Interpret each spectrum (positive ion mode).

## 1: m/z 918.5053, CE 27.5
67.0551 47 C5H7+
79.0549 32 C6H7+
81.0706 50 C6H9+
91.0548 32 C7H7+
93.0704 46 C7H9+
95.0861 35 C7H11+
99.0082 15 C4H3O3+
105.0703 24 C8H9+
107.0860 25 C8H11+
109.1015 17 C8H13+
119.0858 17 C9H11+
121.1014 16 C9H13+
133.1013 36 C10H13+
161.0961 14 C11H13O+
261.2214 22 C18H29O+
299.1489 87 C15H23O6+
335.2579 100 C21H35O3+
559.3629 55 C33H51O7+
Ion C45H76NO18+, likely [M+NH4]+ of C45H72O18; structure open. Estimated probability 0.90.

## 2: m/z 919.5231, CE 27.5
67.0550 1 C5H7+
69.0342 2 C4H5O+
73.0292 3 C3H5O2+
81.0341 3 C5H5O+
81.0707 2 C6H9+
85.0290 4 C4H5O2+
91.0396 3 C3H7O3+
97.0290 4 C5H5O2+
243.0844 2 C9H16NaO6+
283.1524 2 C13H24NaO5+
347.0950 3 C12H20NaO10+
405.1362 5 C15H26NaO11+
497.3085 5 C25H46NaO8+
501.2314 9 C22H38NaO11+
659.3626 4 C31H56NaO13+
663.2833 7 C28H48NaO16+
757.4747 2 C40H69O13+ loss of C4H11NaO5
919.5236 100 C44H80NaO18+ (precursor)
Ion C44H80NaO18+, likely [M+Na]+ of C44H80O18; structure open. Likely class: Saccharolipids. Estimated probability 0.93.

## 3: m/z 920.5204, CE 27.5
67.0551 65 C5H7+
79.0549 55 C6H7+
81.0706 62 C6H9+
91.0548 30 C7H7+
93.0705 62 C7H9+
95.0861 44 C7H11+
107.0860 30 C8H11+
111.0444 44 C6H7O2+
121.1013 31 C9H13+
135.1169 33 C10H15+
163.1119 38 C11H15O+
181.1222 35 C11H17O2+
227.1279 31 C12H19O4+
283.1540 76 C15H23O5+
301.1648 51 C15H25O6+
335.2582 82 C21H35O3+
543.3685 44 C33H51O6+
561.3787 100 C33H53O7+
Ion C45H78NO18+, likely [M+NH4]+ of C45H74O18; structure open. Estimated probability 0.92.

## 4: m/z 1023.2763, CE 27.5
91.0548 23 C7H7+
119.0494 29 C8H7O+
147.0441 25 C9H7O2+
153.0181 7 C7H5O4+
175.0390 43 C10H7O3+
207.0652 99 C11H11O4+
287.0549 100 C15H11O6+
Ion formula C49H51O24+; adduct and structure open. Likely class: Flavonoids. Estimated probability 0.99.

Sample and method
Organism listed for the study: Tamarindus indica
Acquired on: Q Exactive
Project: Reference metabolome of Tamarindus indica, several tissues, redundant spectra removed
